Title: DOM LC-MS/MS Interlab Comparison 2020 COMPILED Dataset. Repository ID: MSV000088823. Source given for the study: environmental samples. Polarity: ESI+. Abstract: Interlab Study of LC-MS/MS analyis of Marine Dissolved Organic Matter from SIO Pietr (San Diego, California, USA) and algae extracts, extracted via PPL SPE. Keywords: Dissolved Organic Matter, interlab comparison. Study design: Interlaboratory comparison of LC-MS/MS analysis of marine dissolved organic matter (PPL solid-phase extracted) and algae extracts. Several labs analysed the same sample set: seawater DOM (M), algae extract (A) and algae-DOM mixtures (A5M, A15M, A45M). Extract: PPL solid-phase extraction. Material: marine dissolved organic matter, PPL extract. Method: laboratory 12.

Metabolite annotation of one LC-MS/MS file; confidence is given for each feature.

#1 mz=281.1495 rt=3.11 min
strong (>30%): 281.1501 [precursor]
medium (5-30%): 245.1291 [C14H17N2O2+ (2 H2O lost)] 262.1064 263.1048 263.1393 [C14H19N2O3+ (H2O lost)]
weak (<5%): 110.0608 [C6H8NO+] 120.0814 [C8H10N+] 124.0763 [C7H10NO+] 147.0918 [C9H11N2+] 166.0865 [C9H12NO2+] 174.0916 [C11H12NO+] 176.1069 [C11H14NO+] 178.0859 190.0862 [C11H12NO2+ (C3H9NO2 lost)] 192.1019 [C11H14NO2+ (C3H7NO2 lost)] 193.0984 [C10H13N2O2+ (C4H8O2 lost)] 202.0869 [C12H12NO2+ (C2H9NO2 lost)] 204.1013 208.0973 [C11H14NO3+ (C3H7NO lost)] 218.0815 [C12H12NO3+ (C2H9NO lost)] 218.1177 [C13H16NO2+ (CH5NO2 lost)] 219.1495 [C13H19N2O+ (CH2O3 lost)] 220.0970 [C12H14NO3+ (C2H7NO lost)] 221.1283 222.1130 [C12H16NO3+ (C2H5NO lost)] 234.1136 [C13H16NO3+ (CH5NO lost)] 235.1102 235.1440 236.0909 236.1268 237.1240 [C12H17N2O3+ (C2H4O lost)] 246.1100 248.0903 249.1230 264.0870 264.1233 [C14H18NO4+ (NH3 lost)]
-> Composition C14H21N2O4+; not identified further.

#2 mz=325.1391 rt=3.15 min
strong (>30%): 307.1298 [C15H19N2O5+ (H2O lost)] 325.1408 [precursor]
medium (5-30%): 70.0662 [C4H8N+] 120.0813 [C8H10N+] 124.0763 [C7H10NO+] 136.0762 [C8H10NO+] 140.0711 [C7H10NO2+] 152.0709 [C8H10NO2+] 192.1388 [C12H18NO+] 216.1018 218.1180 [C13H16NO2+] 220.0971 [C12H14NO3+] 234.1130 [C13H16NO3+ (C2H5NO3 lost)] 247.1084 [C13H15N2O3+ (C2H6O3 lost)] 261.1236 [C14H17N2O3+ (CH2O2 + H2O lost)] 262.1084 [C14H16NO4+ (CH5NO2 lost)] 263.1397 [C14H19N2O3+ (CH2O3 lost)] 264.1234 [C14H18NO4+ (CH3NO2 lost)] 265.1198 [C13H17N2O4+ (C2H4O2 lost)] 275.1037 [C14H15N2O4+ (CH6O2 lost)] 279.1347 [C14H19N2O4+ (CH2O2 lost)] 280.1193 [C14H18NO5+ (CH3NO lost)] 289.1190 [C15H17N2O4+ (2 H2O lost)] 290.1032 [C15H16NO5+ (H2O + NH3 lost)] 293.1147 [C14H17N2O5+ (CH4O lost)] 307.0929 307.1676 308.1144 [C15H18NO6+ (NH3 lost)] 308.1512
weak (<5%): 110.0607 [C6H8NO+] 164.0708 [C9H10NO2+] 166.0865 [C9H12NO2+] 246.1123 278.1404 306.1423 308.0772
-> Composition C15H21N2O6+; not identified further.

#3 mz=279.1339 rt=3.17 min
strong (>30%): 279.1357 [precursor]
medium (5-30%): 149.0238 [C8H5O3+] 163.0870 [C9H11N2O+] 202.1232 [C13H16NO+ (CH3NO3 lost)] 234.1127 [C13H16NO3+ (CH3NO lost)] 247.1081 [C13H15N2O3+ (CH4O lost)] 248.0912 261.1240 [C14H17N2O3+ (H2O lost)] 262.1082 [C14H16NO4+ (NH3 lost)] 262.1445
weak (<5%): 57.0710 [C4H9+] 86.0974 [C5H12N+] 120.0813 [C8H10N+] 124.0763 [C7H10NO+] 160.0758 [C10H10NO+] 162.0912 [C10H12NO+] 174.0919 [C11H12NO+] 188.0720 [C11H10NO2+ (C3H9NO2 lost)] 190.0859 190.1232 [C12H16NO+ (C2H3NO3 lost)] 202.0873 [C12H12NO2+ (C2H7NO2 lost)] 204.1024 [C12H14NO2+ (C2H5NO2 lost)] 216.1023 [C13H14NO2+ (CH5NO2 lost)] 217.1352 [C13H17N2O+ (CH2O3 lost)] 218.1171 219.1140 [C12H15N2O2+ (C2H4O2 lost)] 220.0975 [C12H14NO3+ (C2H5NO lost)] 220.1335 [C13H18NO2+ (CHNO2 lost)] 229.0974 [C13H13N2O2+ (CH6O2 lost)] 230.1189 233.1294 [C13H17N2O2+ (CH2O2 lost)] 234.1490 235.1438 244.0966 260.1277 261.0888
-> Composition C14H19N2O4+; not identified further.

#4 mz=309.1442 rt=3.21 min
strong (>30%): 309.1463 [precursor]
medium (5-30%): 81.0708 [C6H9+] 84.0817 [C5H10N+] 110.0608 [C6H8NO+] 120.0814 [C8H10N+] 124.0763 [C7H10NO+] 124.1126 [C8H14N+] 162.0768 [C6H12NO4+] 162.0920 [C10H12NO+] 204.1022 [C12H14NO2+] 220.0979 [C12H14NO3+ (C3H7NO2 lost)] 246.1126 [C14H16NO3+ (CH5NO2 lost)] 247.1448 [C14H19N2O2+ (CH2O3 lost)] 249.1242 [C13H17N2O3+ (C2H4O2 lost)] 263.1031 [C13H15N2O4+ (C2H6O lost)] 263.1397 [C14H19N2O3+ (CH2O2 lost)] 264.1215 273.1237 [C15H17N2O3+ (2 H2O lost)] 274.1081 [C15H16NO4+ (H2O + NH3 lost)] 277.1193 [C14H17N2O4+ (CH4O lost)] 291.0990 291.1348 [C15H19N2O4+ (H2O lost)] 292.0827 292.1193 [C15H18NO5+ (NH3 lost)]
weak (<5%): 84.0453 [C4H6NO+] 86.0974 [C5H12N+] 88.0767 [C4H10NO+] 117.0554 [C5H9O3+] 144.0659 [C6H10NO3+] 161.0935 [C6H13N2O3+] 190.0871 [C11H12NO2+] 232.0970 [C13H14NO3+ (C2H7NO2 lost)] 246.0761 259.1093 [C14H15N2O3+ (CH6O2 lost)] 265.1198 [C13H17N2O4+ (C2H4O lost)] 274.0720
-> Composition C15H21N2O5+; not identified further.

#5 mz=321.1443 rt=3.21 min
strong (>30%): 321.1466 [precursor]
medium (5-30%): 259.1452 [C15H19N2O2+ (CH2O3 lost)] 275.1393 [C15H19N2O3+ (CH2O2 lost)] 289.1186 [C15H17N2O4+ (CH4O lost)] 303.0980 303.1351 [C16H19N2O4+ (H2O lost)] 304.1211
weak (<5%): 70.0662 [C4H8N+] 83.0499 [C5H7O+] 84.0454 [C4H6NO+] 95.0501 [C6H7O+] 96.0453 [C5H6NO+] 99.0449 [C5H7O2+] 109.0653 [C7H9O+] 110.0610 [C6H8NO+] 111.0448 [C6H7O2+] 124.0763 [C7H10NO+] 138.0554 [C7H8NO2+] 162.0910 216.1025 [C13H14NO2+] 229.0973 [C13H13N2O2+ (C3H8O3 lost)] 230.1546 [C15H20NO+ (CHNO4 lost)] 243.1136 [C14H15N2O2+ (C2H6O3 lost)] 257.0923 [C14H13N2O3+ (C2H8O2 lost)] 258.1506 259.1122 260.1268 261.0909 261.1241 [C14H17N2O3+ (C2H4O2 lost)] 271.1088 [C15H15N2O3+ (CH6O2 lost)] 275.1018 276.1265 277.1195 [C14H17N2O4+ (C2H4O lost)] 277.1563 [C15H21N2O3+ (CO2 lost)] 285.0881 302.1410
-> Composition C16H21N2O5+; not identified further.

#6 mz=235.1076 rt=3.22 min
strong (>30%): 158.0605 [C10H8NO+ (C2H7NO2 lost)] 175.0871 [C10H11N2O+ (C2H4O2 lost)] 235.1082 [precursor]
medium (5-30%): 110.0607 [C6H8NO+] 111.0447 [C6H7O2+] 128.0710 [C6H10NO2+] 130.0655 [C9H8N+] 132.0448 [C8H6NO+] 143.1183 152.0709 [C8H10NO2+ (C4H5NO lost)] 157.0765 [C10H9N2+ (C2H6O3 lost)] 176.0905 202.1077 203.0819 [C11H11N2O2+ (CH4O lost)] 217.0980 [C12H13N2O2+ (H2O lost)] 218.0816 [C12H12NO3+ (NH3 lost)]
weak (<5%): 113.0604 [C6H9O2+] 190.0857 190.1231 199.1809 216.1027 217.1324 218.1170
-> Composition C12H15N2O3+; not identified further.

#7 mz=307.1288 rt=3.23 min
strong (>30%): 307.1305 [precursor]
medium (5-30%): 120.0813 [C8H10N+] 123.0809 144.0660 [C6H10NO3+] 161.0928 [C6H13N2O3+] 245.1294 [C14H17N2O2+ (CH2O3 lost)] 261.1235 262.1061 263.1402 [C14H19N2O3+ (CO2 lost)] 275.1032 [C14H15N2O4+ (CH4O lost)] 289.1190 [C15H17N2O4+ (H2O lost)] 289.1555 290.1042 [C15H16NO5+ (NH3 lost)]
weak (<5%): 70.0662 [C4H8N+] 74.0611 [C3H8NO+] 84.0453 [C4H6NO+] 84.0817 [C5H10N+] 110.0608 [C6H8NO+] 111.0444 [C6H7O2+] 113.0603 [C6H9O2+] 124.0762 [C7H10NO+] 136.0758 [C8H10NO+] 162.0912 [C10H12NO+] 202.0865 [C12H12NO2+] 216.1030 [C13H14NO2+ (C2H5NO3 lost)] 218.1184 [C13H16NO2+ (C2H3NO3 lost)] 234.1131 [C13H16NO3+ (C2H3NO2 lost)] 244.0965 246.1124 247.1096 [C13H15N2O3+ (C2H4O2 lost)] 272.0899 275.1390 288.1616 289.0830 290.1403 291.1350
-> Composition C15H19N2O5+; not identified further.

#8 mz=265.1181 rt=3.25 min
strong (>30%): 120.0814 [C8H10N+] 229.0978 [C13H13N2O2+ (2 H2O lost)] 247.1084 [C13H15N2O3+ (H2O lost)] 265.1194 [precursor]
medium (5-30%): 203.1190 [C12H15N2O+ (CH2O3 lost)] 204.1023 [C12H14NO2+ (CH3NO2 lost)] 219.1147 [C12H15N2O2+ (CH2O2 lost)] 220.0973 [C12H14NO3+ (CH3NO lost)] 221.1288 [C12H17N2O2+ (CO2 lost)] 246.1128 247.1447 248.0903 248.1311
weak (<5%): 72.0818 [C4H10N+] 86.0973 [C5H12N+] 111.0447 [C6H7O2+] 124.0763 [C7H10NO+] 132.0813 [C9H10N+] 162.0918 [C10H12NO+] 176.1073 [C11H14NO+ (C2H3NO3 lost)] 190.1229 [C12H16NO+ (CHNO3 lost)] 201.1047 202.0867 [C12H12NO2+ (CH5NO2 lost)] 205.0989 [C11H13N2O2+ (C2H4O2 lost)] 206.0825 [C11H12NO3+ (C2H5NO lost)] 219.1486 220.1331 229.1311 230.0814 [C13H12NO3+ (H2O + NH3 lost)] 233.0930 [C12H13N2O3+ (CH4O lost)] 233.1284
-> Ion formula probably C13H17N2O4+.

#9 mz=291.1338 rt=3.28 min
strong (>30%): 291.1356 [precursor]
medium (5-30%): 245.1308 246.1121 247.1441 259.1082 [C14H15N2O3+ (CH4O lost)] 273.0880 273.1238 [C15H17N2O3+ (H2O lost)] 274.1095 [C15H16NO4+ (NH3 lost)]
weak (<5%): 83.0501 [C5H7O+] 84.0453 [C4H6NO+] 86.0975 [C5H12N+] 98.0609 [C5H8NO+] 99.0450 [C5H7O2+] 109.0656 [C7H9O+] 110.0610 [C6H8NO+] 114.0920 [C6H12NO+] 120.0812 [C8H10N+] 123.0810 126.0556 [C6H8NO2+] 128.0712 [C6H10NO2+] 138.0555 [C7H8NO2+] 173.0950 204.1033 [C12H14NO2+ (C3H5NO2 lost)] 218.1189 [C13H16NO2+ (C2H3NO2 lost)] 228.1026 [C14H14NO2+ (CH5NO2 lost)] 229.1343 [C14H17N2O+ (CH2O3 lost)] 230.1186 [C14H16NO2+ (CH3NO2 lost)] 231.1148 [C13H15N2O2+ (C2H4O2 lost)] 232.0970 [C13H14NO3+ (C2H5NO lost)] 232.1331 233.0934 [C12H13N2O3+ (C3H6O lost)] 246.1498 247.1092 [C13H15N2O3+ (C2H4O lost)] 264.1242 [C14H18NO4+ (HCN lost)] 273.1592 274.1453
-> Composition C15H19N2O4+; not identified further.

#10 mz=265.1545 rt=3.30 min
strong (>30%): 120.0814 [C8H10N+] 247.1087 265.1566 [precursor]
medium (5-30%): 72.0818 [C4H10N+] 176.1075 [C11H14NO+ (C3H7NO2 lost)] 202.0851 203.1188 [C12H15N2O+ (C2H6O2 lost)] 204.1027 [C12H14NO2+ (C2H7NO lost)] 219.1150 220.0969 [C12H14NO3+ (C2H7N lost)] 220.1330 221.1288 [C12H17N2O2+ (C2H4O lost)] 229.0978 233.0929 246.1123 247.1450 [C14H19N2O2+ (H2O lost)] 248.0925 248.1291 [C14H18NO3+ (NH3 lost)]
weak (<5%): 70.0662 [C4H8N+] 86.0974 [C5H12N+] 111.0446 [C6H7O2+] 121.0843 124.0761 [C7H10NO+] 162.0918 [C10H12NO+] 174.0915 [C11H12NO+ (C3H9NO2 lost)] 178.0863 [C10H12NO2+ (C4H9NO lost)] 192.1022 [C11H14NO2+ (C3H7NO lost)] 202.1229 [C13H16NO+ (CH5NO2 lost)] 205.0993 206.0813 [C11H12NO3+ (C3H9N lost)] 206.1180 [C12H16NO2+ (C2H5NO lost)] 218.1183 [C13H16NO2+ (CH5NO lost)] 219.1499 [C13H19N2O+ (CH2O2 lost)] 230.0816 233.1282 234.0759
-> C14H21N2O3+; most likely C14H20N2O3 as [M+H]+. No structure assigned. Likely class: Carboxylic acids and derivatives.

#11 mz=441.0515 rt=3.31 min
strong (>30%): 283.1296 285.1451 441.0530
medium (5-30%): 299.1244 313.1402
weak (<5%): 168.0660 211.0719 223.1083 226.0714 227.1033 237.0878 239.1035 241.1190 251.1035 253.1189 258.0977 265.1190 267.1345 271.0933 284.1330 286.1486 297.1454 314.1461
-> Not annotated.

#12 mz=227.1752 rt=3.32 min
strong (>30%): 227.1758 [precursor]
medium (5-30%): 96.0816 [C6H10N+] 113.1080 [C6H13N2+] 114.0920 [C6H12NO+] 122.0970 [C8H12N+] 182.1180 [C10H16NO2+ (C2H7N lost)] 209.1653 [C12H21N2O+ (H2O lost)]
weak (<5%): 69.0709 [C5H9+] 79.0551 [C6H7+] 95.0864 [C7H11+] 97.0656 [C6H9O+] 97.0848 115.0760 [C6H11O2+] 150.0917 [C9H12NO+ (C3H11NO lost)] 168.1022 [C9H14NO2+ (C3H9N lost)] 210.1490 [C12H20NO2+ (NH3 lost)] 210.1683
-> Composition C12H23N2O2+; not identified further.

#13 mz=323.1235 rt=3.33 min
strong (>30%): 305.1137 [C15H17N2O5+ (H2O lost)] 323.1245 [precursor]
medium (5-30%): 124.0763 [C7H10NO+] 263.1042 [C13H15N2O4+ (C2H4O2 lost)] 273.0879 [C14H13N2O4+ (CH6O2 lost)] 277.1185 [C14H17N2O4+ (CH2O2 lost)] 287.1036 [C15H15N2O4+ (2 H2O lost)] 291.0982 [C14H15N2O5+ (CH4O lost)] 305.1502 306.0986 [C15H16NO6+ (NH3 lost)]
weak (<5%): 69.0345 [C4H5O+] 70.0662 [C4H8N+] 83.0501 [C5H7O+] 86.0973 [C5H12N+] 110.0608 [C6H8NO+] 111.0447 [C6H7O2+] 138.0917 [C8H12NO+] 188.1074 [C12H14NO+] 204.1021 [C12H14NO2+] 216.1026 [C13H14NO2+] 232.0976 [C13H14NO3+ (C2H5NO3 lost)] 233.1311 234.1131 [C13H16NO3+ (C2H3NO3 lost)] 244.0970 [C14H14NO3+ (CH5NO3 lost)] 245.0927 [C13H13N2O3+ (C2H6O3 lost)] 249.1236 [C13H17N2O3+ (C2H2O3 lost)] 255.0777 [C14H11N2O3+ (CH8O3 lost)] 259.1068 [C11H17NO6+•] 260.0910 261.1241 [C14H17N2O3+ (CH2O3 lost)] 262.1070 278.1017 278.1384 279.1343 [C14H19N2O4+ (CO2 lost)] 291.1341 306.1357
-> Composition C15H19N2O6+; not identified further.

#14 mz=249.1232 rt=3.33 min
strong (>30%): 231.1134 [C13H15N2O2+ (H2O lost)] 249.1243 [precursor]
medium (5-30%): 203.1189 [C12H15N2O+ (CH2O2 lost)] 216.0895 232.1166
-> Composition C13H17N2O3+; not identified further.

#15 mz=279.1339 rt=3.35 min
strong (>30%): 279.1362 [precursor]
medium (5-30%): 149.0240 [C8H5O3+] 216.1024 [C13H14NO2+ (CH5NO2 lost)] 218.1182 [C13H16NO2+ (CH3NO2 lost)] 233.1311 234.1124 247.1082 [C13H15N2O3+ (CH4O lost)] 248.0923 [C13H14NO4+ (CH5N lost)] 261.1241 [C14H17N2O3+ (H2O lost)] 262.1083 [C14H16NO4+ (NH3 lost)] 262.1450
weak (<5%): 57.0710 [C4H9+] 86.0973 [C5H12N+] 110.0609 [C6H8NO+] 124.0762 [C7H10NO+] 147.0478 158.0820 [C7H12NO3+] 162.0916 [C10H12NO+] 164.1436 [C11H18N+] 174.0915 [C11H12NO+] 188.0713 [C11H10NO2+ (C3H9NO2 lost)] 188.1080 [C12H14NO+ (C2H5NO3 lost)] 190.1230 [C12H16NO+ (C2H3NO3 lost)] 202.0868 [C12H12NO2+ (C2H7NO2 lost)] 218.0837 219.1150 220.0978 [C12H14NO3+ (C2H5NO lost)] 220.1341 [C13H18NO2+ (CHNO2 lost)] 229.0978 [C13H13N2O2+ (CH6O2 lost)] 234.1491 235.1446 [C13H19N2O2+ (CO2 lost)] 244.0974 [C14H14NO3+ (H2O + NH3 lost)] 260.1273 261.0881 261.1604 262.0723
-> Ion formula probably C14H19N2O4+.

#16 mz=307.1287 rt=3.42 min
strong (>30%): 307.1302 [precursor]
medium (5-30%): 71.0502 [C4H7O+] 113.0604 [C6H9O2+] 115.0397 [C5H7O3+] 218.1176 [C13H16NO2+ (C2H3NO3 lost)] 244.0969 245.1292 [C14H17N2O2+ (CH2O3 lost)] 246.1120 247.1084 [C13H15N2O3+ (C2H4O2 lost)] 261.1238 [C14H17N2O3+ (CH2O2 lost)] 262.1085 [C14H16NO4+ (CH3NO lost)] 263.1401 [C14H19N2O3+ (CO2 lost)] 275.1035 [C14H15N2O4+ (CH4O lost)] 289.1190 [C15H17N2O4+ (H2O lost)] 289.1557 290.1036 [C15H16NO5+ (NH3 lost)] 290.1408
weak (<5%): 70.0661 [C4H8N+] 83.0500 [C5H7O+] 84.0817 [C5H10N+] 87.0450 [C4H7O2+] 104.0268 [C7H4O+•] 111.0448 [C6H7O2+] 120.0816 [C8H10N+] 122.0606 [C7H8NO+] 123.0808 124.0762 [C7H10NO+] 140.0707 [C7H10NO2+] 168.0658 [C8H10NO3+] 173.0963 [C12H13O+] 190.0868 [C11H12NO2+] 216.1033 [C13H14NO2+ (C2H5NO3 lost)] 245.1017 271.1079 [C15H15N2O3+ (2 H2O lost)] 275.1393 289.0824
-> Composition C15H19N2O5+; not identified further.

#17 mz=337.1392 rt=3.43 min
strong (>30%): 337.1403 [precursor]
medium (5-30%): 247.1448 [C14H19N2O2+ (C2H2O4 lost)] 261.1242 [C14H17N2O3+ (C2H4O3 lost)] 275.1399 [C15H19N2O3+ (CH2O3 lost)] 305.1142 [C15H17N2O5+ (CH4O lost)] 319.1294 [C16H19N2O5+ (H2O lost)] 320.1155 [C16H18NO6+ (NH3 lost)]
weak (<5%): 70.0662 [C4H8N+] 85.0293 [C4H5O2+] 86.0974 [C5H12N+] 110.0608 [C6H8NO+] 111.0448 [C6H7O2+] 120.0813 [C8H10N+] 124.0763 [C7H10NO+] 136.0760 [C8H10NO+] 161.1080 [C10H13N2+] 164.0706 [C9H10NO2+] 232.0967 243.1136 [C14H15N2O2+ (C2H6O4 lost)] 246.1139 [C14H16NO3+ (C2H5NO3 lost)] 259.1082 [C14H15N2O3+ (C2H6O3 lost)] 263.1039 [C13H15N2O4+ (C3H6O2 lost)] 273.1212 [C12H19NO6+•] 274.1091 [C15H16NO4+ (CH5NO2 lost)] 277.1190 [C14H17N2O4+ (C2H4O2 lost)] 287.1036 [C15H15N2O4+ (CH6O2 lost)] 291.1337 292.1197 [C15H18NO5+ (CH3NO lost)] 292.1562 293.1504 [C15H21N2O4+ (CO2 lost)] 301.1173 302.1039 [C16H16NO5+ (H2O + NH3 lost)] 318.1366 319.0912 319.1665 320.1518
-> Composition C16H21N2O6+; not identified further.

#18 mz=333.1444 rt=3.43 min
strong (>30%): 315.1345 [C17H19N2O4+ (H2O lost)] 333.1456 [precursor]
medium (5-30%): 83.0501 [C5H7O+] 86.0609 [C4H8NO+] 86.0974 [C5H12N+] 111.0447 [C6H7O2+] 125.0603 [C7H9O2+] 128.0712 [C6H10NO2+] 241.0984 [C14H13N2O2+ (C3H8O3 lost)] 242.1030 255.1145 [C15H15N2O2+ (C2H6O3 lost)] 273.1239 [C15H17N2O3+ (C2H4O2 lost)] 283.1078 287.1388 301.1185 [C16H17N2O4+ (CH4O lost)] 316.1340
weak (<5%): 70.0662 [C4H8N+] 72.0818 [C4H10N+] 84.0453 [C4H6NO+] 98.0608 [C5H8NO+] 110.0609 [C6H8NO+] 130.0868 [C6H12NO2+] 136.0759 [C8H10NO+] 142.0870 [C7H12NO2+] 152.0711 [C8H10NO2+] 173.1293 289.1188 [C15H17N2O4+ (C2H4O lost)] 289.1558 [C16H21N2O3+ (CO2 lost)] 315.0999
-> Composition C17H21N2O5+; not identified further.
